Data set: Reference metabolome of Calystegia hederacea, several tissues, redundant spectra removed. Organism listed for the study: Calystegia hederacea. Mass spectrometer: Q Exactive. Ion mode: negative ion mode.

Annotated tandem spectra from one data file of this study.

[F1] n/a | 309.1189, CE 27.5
58.006 3
59.014 92 C2H3O2-
71.014 42 C3H3O2-
71.071 2
72.993 3
83.014 2
85.029 7 C4H5O2-
89.024 50 C3H5O3-
95.014 4 C5H3O2-
96.960 3
101.024 26 C4H5O3-
113.025 14 C5H5O3- loss of C7H16O6
119.035 23 C4H7O4- loss of C8H14O5
131.035 2
143.035 3
147.066 2
179.056 4
309.119 100 precursor
Assignment: Composition C12H21O9-; not identified further. (p = 1.00)

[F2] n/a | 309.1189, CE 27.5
58.006 2
59.014 62 C2H3O2-
71.014 33 C3H3O2-
72.993 4 C2HO3-
73.029 4 C3H5O2-
83.014 3 C4H3O2-
85.029 7 C4H5O2-
87.009 2 C3H3O3-
89.024 33 C3H5O3-
101.024 26 C4H5O3-
112.988 3
113.025 14 C5H5O3- loss of C7H16O6
117.019 6
119.035 14 C4H7O4- loss of C8H14O5
129.056 13 C6H9O3- loss of C6H12O6
130.087 3
147.066 4 C6H11O4- loss of C6H10O5
309.119 100 precursor
Assignment: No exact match. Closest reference: Trehalose, OCC1OC(OC2OC(CO)C(O)C(O)C2O)C(O)C(O)C1O ([M-H]- 341.1089), shifted by -31.9898 (-O2). Formula C12H22O9, [M-H]-. Most simply two oxygens fewer, position undetermined.

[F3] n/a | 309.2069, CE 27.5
69.904 7
111.082 32 C7H11O- loss of C11H18O3
127.076 2
169.124 7 C10H17O2- loss of C8H12O2
197.118 100 C11H17O3- loss of C7H12O
198.121 6
199.134 2
209.154 7 C13H21O2- loss of C5H8O2
211.134 9 C12H19O3- loss of C6H10O
223.170 4
225.150 5 C13H21O3- loss of C5H8O
227.128 2
245.979 2
251.164 4
263.202 5 C17H27O2- loss of CH2O2
273.186 2
291.196 19 C18H27O3- loss of H2O
309.207 41 precursor
Assignment: Composition C18H29O4-; not identified further. (p = 1.00)

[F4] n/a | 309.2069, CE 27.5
97.066 1
109.066 2
111.081 27 C7H11O- loss of C11H18O3
127.076 3
151.113 2
169.124 6 C10H17O2- loss of C8H12O2
171.103 5 C9H15O3- loss of C9H14O
183.139 2
197.118 100 C11H17O3- loss of C7H12O
198.122 7
199.134 4
211.134 11 C12H19O3- loss of C6H10O
227.128 3
263.202 7 C17H27O2- loss of CH2O2
265.181 2
273.186 3
291.196 21
309.207 45 precursor
Assignment: Composition C18H29O4-; not identified further. (p = 1.00)

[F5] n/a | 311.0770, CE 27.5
59.014 100 C2H3O2-
60.017 1
71.014 7 C3H3O2-
73.029 3
83.014 1
85.029 4
93.035 38 C6H5O-
94.038 1
101.024 5 C4H5O3-
113.024 3
137.024 69 C7H5O3- loss of C7H10O5
138.027 2
155.035 1
161.045 3
173.045 31 C7H9O5- loss of C7H6O3
174.049 2
269.102 4
Assignment: Composition C14H15O8-; not identified further. (p = 1.00)

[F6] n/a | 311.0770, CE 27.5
57.034 1
59.014 4 C2H3O2-
67.019 5 C4H3O-
69.035 1
71.014 4
81.034 1
85.030 1
93.034 41 C6H5O-
94.038 1
111.009 1
111.045 5 C6H7O2-
137.024 45 C7H5O3- loss of C7H10O5
138.028 1
155.035 5 C7H7O4- loss of C7H8O4
173.045 100 C7H9O5- loss of C7H6O3
174.049 4
191.056 3
311.078 6 precursor
Assignment: Composition C14H15O8-; not identified further. (p = 1.00)

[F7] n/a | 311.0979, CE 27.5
59.014 82 C2H3O2-
71.014 41 C3H3O2-
73.030 28 C3H5O2-
87.008 6 C3H3O3-
89.024 53 C3H5O3-
93.035 8
96.960 9
98.956 6
99.009 100 C4H3O3-
101.024 13 C4H5O3-
113.025 29 C5H5O3- loss of C6H14O7
131.035 11 C5H7O4- loss of C6H12O6
149.046 40 C5H9O5- loss of C6H10O5
173.045 9
181.069 6
191.056 30 C7H11O6- loss of C4H8O4
233.068 7 C9H13O7- loss of C2H6O3
281.046 9
Assignment: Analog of Difructose anhydride III (OCC1OC2(COC3(CO)OC(CO)C(O)C3O2)C(O)C1O); mass difference -12.0000, -C. That gives C11H20O10 ([M-H]-). The scaffold is a hypothesis.

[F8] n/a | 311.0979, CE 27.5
59.014 99 C2H3O2-
71.014 45 C3H3O2-
73.030 33 C3H5O2-
85.029 14 C4H5O2-
89.024 53 C3H5O3-
96.960 18
99.009 100 C4H3O3-
101.024 10 C4H5O3-
101.061 8 C5H9O2-
113.024 23 C5H5O3- loss of C6H14O7
131.035 13 C5H7O4- loss of C6H12O6
137.023 16
149.045 46 C5H9O5- loss of C6H10O5
173.045 11 C7H9O5- loss of C4H10O5
181.070 9
191.056 34
251.113 12
281.046 8
Assignment: Likely formula C11H20O10 ([M-H]-, ion C11H19O10-). (p = 0.93).
Candidates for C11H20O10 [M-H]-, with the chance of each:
  OCC1(O)COC(OCC2OC(O)C(O)C(O)C2O)C1O 0.11
  other 0.89

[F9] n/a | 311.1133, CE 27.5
59.014 100 C2H3O2-
71.014 2
73.030 1
79.957 1
85.029 2
87.009 1
101.024 2
113.024 1
121.029 2
161.046 1
173.046 1
269.103 1
Assignment: Likely formula C15H20O7 ([M-H]-, ion C15H19O7-). (p = 0.99).
Candidates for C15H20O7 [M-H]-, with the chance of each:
  CC(=O)OCC1OC(OCc2ccccc2)C(O)C(O)C1O 0.20
  other 0.80

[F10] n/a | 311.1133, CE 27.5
55.019 1 C3H3O-
59.014 100 C2H3O2-
60.017 1
71.014 6 C3H3O2-
73.029 2 C3H5O2-
78.029 1
83.014 1 C4H3O2-
85.030 2 C4H5O2-
93.035 2 C6H5O-
101.024 3 C4H5O3-
113.024 2 C5H5O3- loss of C10H14O4
137.024 5 C7H5O3- loss of C8H14O4
161.046 4
269.103 4
272.697 1
Assignment: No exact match. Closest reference: Salidroside, OCC1OC(OCCc2ccc(O)cc2)C(O)C(O)C1O ([M-H]- 299.1136), shifted by +12.0000 (+C). That gives C15H20O7 ([M-H]-). The scaffold is a hypothesis.

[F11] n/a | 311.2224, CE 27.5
57.034 1
125.097 3 C8H13O- loss of C10H18O3
127.113 4 C8H15O- loss of C10H16O3
129.092 2 C7H13O2- loss of C11H18O2
139.113 9 C9H15O- loss of C9H16O3
151.112 2 C10H15O- loss of C8H16O3
155.108 2 C9H15O2- loss of C9H16O2
171.103 49 C9H15O3- loss of C9H16O
181.122 2
183.102 4 C10H15O3- loss of C8H16O
185.118 8 C10H17O3- loss of C8H14O
197.118 4 C11H17O3- loss of C7H14O
201.113 8 C10H17O4- loss of C8H14
211.134 6 C12H19O3- loss of C6H12O
275.201 4
293.212 12 C18H29O3- loss of H2O
294.215 2
311.222 100 precursor
Assignment: Composition C18H31O4-; not identified further. (p = 1.00)

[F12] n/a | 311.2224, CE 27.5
59.014 1 C2H3O2-
85.083 1
115.095 1
125.060 1
125.097 4 C8H13O- loss of C10H18O3
139.113 1 C9H15O- loss of C9H16O3
141.092 1 C8H13O2- loss of C10H18O2
141.128 1
153.092 2 C9H13O2- loss of C9H18O2
153.128 1 C10H17O- loss of C8H14O3
155.143 2
171.103 2 C9H15O3- loss of C9H16O
181.161 1 C12H21O- loss of C6H10O3
200.104 3
249.222 2
267.233 1 C17H31O2- loss of CO2
293.213 6 C18H29O3- loss of H2O
311.222 100 precursor
Assignment: Composition C18H31O4-; not identified further. (p = 1.00)

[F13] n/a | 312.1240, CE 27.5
59.014 3
61.988 2
133.054 3
134.038 5
135.045 23 C8H7O2- loss of C10H11NO2
136.049 1
147.045 8 C9H7O2- loss of C9H11NO2
148.053 88 C9H8O2-•
149.057 3
150.032 1
176.035 6 C9H6NO3- loss of C9H12O
177.043 3
178.051 40 C9H8NO3- loss of C9H10O
179.054 2
190.051 26 C10H8NO3- loss of C8H10O
253.087 3 C16H13O3- loss of C2H5NO
297.100 18 C17H15NO4-•
312.124 100 precursor
Assignment: Neutral formula C18H19NO4 ([M-H]-); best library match feruloyltyramine, SMILES c1(C=CC(=O)NCCc2ccc(O)cc2)ccc(O)c(OC)c1.

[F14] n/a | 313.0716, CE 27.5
59.014 1
121.029 100 C7H5O2- loss of C10H8O4
122.033 4
181.066 5 C13H9O- loss of C4H4O5
225.055 6 C14H9O3- loss of C3H4O3
313.071 17 precursor
Assignment: Likely formula C17H14O6 ([M-H]-, ion C17H13O6-). (p = 0.98)

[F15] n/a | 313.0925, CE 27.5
59.014 100 C2H3O2-
71.014 65 C3H3O2-
72.993 7 C2HO3-
85.030 18 C4H5O2-
88.040 6
89.024 70 C3H5O3-
95.014 5 C5H3O2-
101.024 45 C4H5O3-
107.050 26 C7H7O-
113.024 27 C5H5O3-
119.035 30 C4H7O4- loss of C10H10O4
123.045 9 C7H7O2- loss of C7H10O6
143.046 10
150.032 10
151.040 36 C8H7O3- loss of C6H10O5
253.092 5
277.122 12
313.092 19 precursor
Assignment: Likely formula C14H18O8 ([M-H]-, ion C14H17O8-). (p = 0.99).
Candidates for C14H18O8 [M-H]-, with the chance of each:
  Mandelic acid O-Glucopyranoside, O=C(O)C(OC1OC(CO)C(O)C(O)C1O)c1ccccc1 0.18
  O=C(O)c1ccccc1COC1OC(CO)C(O)C(O)C1O 0.03
  other 0.79

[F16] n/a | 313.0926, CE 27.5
59.014 5 C2H3O2-
71.014 3
85.030 1
89.024 3
101.024 2
109.029 3
113.024 1
119.035 1
150.032 1
151.040 100 C8H7O3- loss of C6H10O5
152.043 4
313.093 9 precursor
Assignment: Likely formula C14H18O8 ([M-H]-, ion C14H17O8-). (p = 0.99)

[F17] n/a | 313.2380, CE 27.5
59.014 3 C2H3O2-
70.064 2
71.014 1 C3H3O2-
101.024 1 C4H5O3-
121.030 1 C7H5O2- loss of C11H28O2
127.113 1 C8H15O- loss of C10H18O3
137.097 1 C9H13O- loss of C9H20O3
139.113 1 C9H15O- loss of C9H18O3
141.129 1 C9H17O- loss of C9H16O3
145.029 1
155.108 3 C9H15O2- loss of C9H18O2
171.102 5 C9H15O3- loss of C9H18O
207.100 3
253.092 2
295.228 7 C18H31O3- loss of H2O
296.231 1
311.222 1
313.238 100 precursor
Assignment: Likely formula C18H34O4 ([M-H]-, ion C18H33O4-). (p = 0.94)

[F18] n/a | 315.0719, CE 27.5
59.014 2
71.014 2
85.029 3
108.022 100 C6H4O2-•
109.030 62 C6H5O2-
110.033 2
121.029 1
123.009 1
123.045 1
135.009 1
142.998 1
152.011 64 C7H4O4-•
153.019 60 C7H5O4- loss of C6H10O5
154.023 2
163.040 2
165.020 2
173.045 2
315.072 85 precursor
Assignment: Likely formula C13H16O9 ([M-H]-, ion C13H15O9-). Class: Organooxygen compounds. (p = 1.00).
Candidates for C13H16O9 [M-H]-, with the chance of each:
  gentisic acid 5-O-beta-glucoside, O=C(O)c1cc(OC2OC(CO)C(O)C(O)C2O)ccc1O 0.15
  Protocatechuic acid 4-O-beta-glucoside, O=C(O)c1ccc(OC2OC(CO)C(O)C(O)C2O)c(O)c1 0.04
  2,3-dihydroxybenzoic acid 3-O-glucoside, O=C(O)c1cccc(OC2OC(CO)C(O)C(O)C2O)c1O 0.03
  2,5-dihydroxybenzoic acid 2-O-glucoside, O=C(O)c1cc(O)ccc1OC1OC(CO)C(O)C(O)C1O 0.03
  other 0.75

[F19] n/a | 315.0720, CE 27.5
71.014 2
73.029 1
85.029 2
95.014 1
108.022 100 C6H4O2-•
109.030 43 C6H5O2-
110.033 1
123.009 1
123.046 1
151.040 1
152.011 67 C7H4O4-•
153.019 47 C7H5O4- loss of C6H10O5
154.023 2
163.041 2
165.019 2
315.072 81 precursor
Assignment: Likely formula C13H16O9 ([M-H]-, ion C13H15O9-). (p = 1.00).
Candidates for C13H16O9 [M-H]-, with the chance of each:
  gentisic acid 5-O-beta-glucoside, O=C(O)c1cc(OC2OC(CO)C(O)C(O)C2O)ccc1O 0.15
  Protocatechuic acid 4-O-beta-glucoside, O=C(O)c1ccc(OC2OC(CO)C(O)C(O)C2O)c(O)c1 0.04
  2,3-dihydroxybenzoic acid 3-O-glucoside, O=C(O)c1cccc(OC2OC(CO)C(O)C(O)C2O)c1O 0.03
  2,5-dihydroxybenzoic acid 2-O-glucoside, O=C(O)c1cc(O)ccc1OC1OC(CO)C(O)C(O)C1O 0.03
  other 0.75

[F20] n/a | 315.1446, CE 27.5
59.014 4
69.034 4
71.014 1
71.050 2
91.040 2
125.097 2
151.113 2
153.128 2
161.097 4 C11H13O- loss of C4H10O6
179.107 14 C11H15O2- loss of C4H8O5
197.118 100 C11H17O3- loss of C4H6O4
198.121 7
223.098 2
241.108 18 C12H17O5- loss of C3H6O2
242.111 1
271.108 1
315.145 51 precursor
Assignment: Composition C15H23O7-; not identified further. (p = 1.00)

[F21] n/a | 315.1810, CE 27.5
55.019 6 C3H3O-
57.034 5 C3H5O-
59.014 50 C2H3O2-
71.014 100 C3H3O2-
73.029 28 C3H5O2-
83.014 10 C4H3O2-
85.029 41 C4H5O2-
87.009 3
89.024 23 C3H5O3-
95.014 9 C5H3O2-
99.009 16 C4H3O3-
101.024 54 C4H5O3-
113.024 41 C5H5O3-
119.035 7 C4H7O4- loss of C12H20O2
125.025 3
143.035 3
159.030 8 C6H7O5- loss of C10H20O
161.046 24 C6H9O5- loss of C10H18O
Assignment: Likely formula C16H28O6 ([M-H]-, ion C16H27O6-). (p = 0.98).
Candidates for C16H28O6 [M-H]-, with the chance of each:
  CC1=CCC(C(C)(C)OC2OC(CO)C(O)C(O)C2O)CC1 0.05
  CC1(C)C2CCC1(C)C(OC1OC(CO)C(O)C(O)C1O)C2 0.04
  Perilloside C, C=C(C)C1CCC(COC2OC(CO)C(O)C(O)C2O)CC1 0.04
  Geranyl beta-D-glucopyranoside, CC(C)=CCCC(C)=CCOC1OC(CO)C(O)C(O)C1O 0.04
  other 0.83

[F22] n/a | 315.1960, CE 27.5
57.035 2 C3H5O-
59.014 8 C2H3O2-
79.055 7 C6H7-
83.050 4 C5H7O-
84.875 2
86.070 2
119.087 10 C9H11- loss of C11H16O3
121.066 3 C8H9O- loss of C12H18O2
131.087 3 C10H11- loss of C10H16O3
137.097 3 C9H13O- loss of C11H14O2
140.161 2
165.907 2
182.014 2
217.003 3
253.195 6
271.207 16 C19H27O- loss of CO2
278.114 2
315.196 100 precursor
Assignment: Likely formula C20H28O3 ([M-H]-, ion C20H27O3-). (p = 0.96).
Candidates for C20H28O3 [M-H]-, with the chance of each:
  5,6-epoxyretinoate, CC(C=CC12OC1(C)CCCC2(C)C)=CC=CC(C)=CC(=O)O 0.30
  CC(C=CC1=C(C)CC(O)CC1(C)C)=CC=CC(C)=CC(=O)O 0.17
  CC(C=CC=C(C)C1C=C2C(C)(C)CCCC2(C)O1)=CC(=O)O 0.15
  hydroxyretinoate, CC(C=CC1=C(C)C(O)CCC1(C)C)=CC=CC(C)=CC(=O)O 0.13
  other 0.25

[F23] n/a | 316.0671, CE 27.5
123.009 2
124.017 6
153.006 3
154.014 100 C6H4NO4- loss of C6H10O5
155.018 4
209.118 1
316.067 18 precursor
Assignment: Likely formula C12H15NO9 ([M-H]-, ion C12H14NO9-). (p = 1.00).
Candidates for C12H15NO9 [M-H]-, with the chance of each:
  O=[N+]([O-])c1ccc(O)c(OC2OC(CO)C(O)C(O)C2O)c1 (in silico) 0.07
  O=[N+]([O-])c1ccc(OC2OC(CO)C(O)C(O)C2O)c(O)c1 (in silico) 0.06
  other 0.87

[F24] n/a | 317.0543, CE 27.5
71.014 5 C3H3O2-
78.959 5
78.986 3 CH3O2S-
79.957 5
80.965 47 HO3S-
87.008 2 C3H3O3-
94.981 9 CH3O3S-
106.981 2 C2H3O3S-
110.985 4
122.976 2 C2H3O4S- loss of C7H14O6
125.025 3 C6H5O3- loss of C3H12O7S
134.976 3 C3H3O4S- loss of C6H14O6
148.992 4 C4H5O4S- loss of C5H12O6
152.987 4 C3H5O5S- loss of C6H12O5
164.986 9 C4H5O5S- loss of C5H12O5
206.997 2 C6H7O6S- loss of C3H10O4
225.007 14 C6H9O7S- loss of C3H8O3
317.054 100 precursor
Assignment: Likely formula C9H18O10S ([M-H]-, ion C9H17O10S-). (p = 0.95).
Candidates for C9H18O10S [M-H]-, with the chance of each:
  O=S(=O)(O)CC1OC(OCC(O)CO)C(O)C(O)C1O 0.44
  O=S(=O)(O)CC1OC(OC(CO)CO)C(O)C(O)C1O 0.19
  other 0.37

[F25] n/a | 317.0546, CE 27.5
71.014 5 C3H3O2-
78.986 4 CH3O2S-
79.957 6
80.965 46 HO3S-
85.029 2
87.009 2 C3H3O3-
94.981 10 CH3O3S-
101.024 2
106.981 2 C2H3O3S-
122.976 2 C2H3O4S- loss of C7H14O6
125.025 2 C6H5O3- loss of C3H12O7S
134.976 5 C3H3O4S- loss of C6H14O6
148.991 4 C4H5O4S- loss of C5H12O6
152.986 5 C3H5O5S- loss of C6H12O5
164.986 9 C4H5O5S- loss of C5H12O5
206.996 2 C6H7O6S- loss of C3H10O4
225.007 15 C6H9O7S- loss of C3H8O3
317.054 100 precursor
Assignment: Likely formula C9H18O10S ([M-H]-, ion C9H17O10S-). (p = 0.96).
Candidates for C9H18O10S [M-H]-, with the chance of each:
  O=S(=O)(O)CC1OC(OCC(O)CO)C(O)C(O)C1O 0.44
  O=S(=O)(O)CC1OC(OC(CO)CO)C(O)C(O)C1O 0.19
  other 0.37

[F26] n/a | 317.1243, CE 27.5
57.034 1
59.014 2
67.019 4 C4H3O-
69.034 1
71.014 3
83.050 2
93.035 25 C6H5O-
94.038 1
99.081 4
111.045 4 C6H7O2-
137.024 5 C7H5O3- loss of C7H16O5
143.071 10 C7H11O3- loss of C7H10O5
155.035 5 C7H7O4- loss of C7H14O4
173.045 100 C7H9O5- loss of C7H12O3
174.049 4
317.124 11 precursor
Assignment: Likely formula C14H22O8 ([M-H]-, ion C14H21O8-). (p = 0.99)

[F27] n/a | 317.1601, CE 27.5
57.034 1
59.014 4
67.019 5 C4H3O-
69.034 1
70.953 1
71.014 4 C3H3O2-
80.965 1
83.050 1
85.029 1
93.035 26 C6H5O-
111.045 4 C6H7O2-
137.024 6 C7H5O3- loss of C8H20O4
143.108 30 C8H15O2- loss of C7H10O5
144.111 2
155.035 6 C7H7O4- loss of C8H18O3
173.045 100 C7H9O5- loss of C8H16O2
174.049 5
317.161 10 precursor
Assignment: Composition C15H25O7-; not identified further. Class: Organooxygen compounds. (p = 0.95)

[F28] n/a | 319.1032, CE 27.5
59.014 55 C2H3O2-
67.019 4 C4H3O-
71.014 11 C3H3O2-
83.050 21 C5H7O-
87.009 5 C3H3O3-
89.024 4 C3H5O3-
93.035 27 C6H5O-
96.960 15
101.024 4 C4H5O3-
101.061 15 C5H9O2-
111.045 5 C6H7O2-
113.024 7 C5H5O3-
137.024 4 C7H5O3- loss of C6H14O6
145.051 46 C6H9O4- loss of C7H10O5
155.035 6 C7H7O4- loss of C6H12O5
173.045 100 C7H9O5- loss of C6H10O4
191.056 5 C7H11O6- loss of C6H8O3
319.104 18 precursor
Assignment: Composition C13H19O9-; not identified further. (p = 0.98)

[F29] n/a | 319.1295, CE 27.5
59.014 9 C2H3O2-
96.960 8
112.040 11 C5H6NO2-
120.045 8 C7H6NO- loss of C9H13NO4
121.053 9
122.061 16 C7H8NO- loss of C9H11NO4
123.033 14 C6H5NO2-•
124.040 16 C6H6NO2- loss of C10H13NO3
136.077 89 C8H10NO- loss of C8H9NO4
137.061 10 C8H9O2- loss of C8H10N2O3
138.056 100 C7H8NO2- loss of C9H11NO3
140.072 6 C7H10NO2- loss of C9H9NO3
173.045 9 C7H9O5- loss of C9H10N2
182.046 9 C8H8NO4- loss of C8H11NO
183.054 6
184.061 25 C8H10NO4- loss of C8H9NO
257.129 22
319.130 9 precursor
Assignment: Composition C16H19N2O5-; not identified further. (p = 0.97)
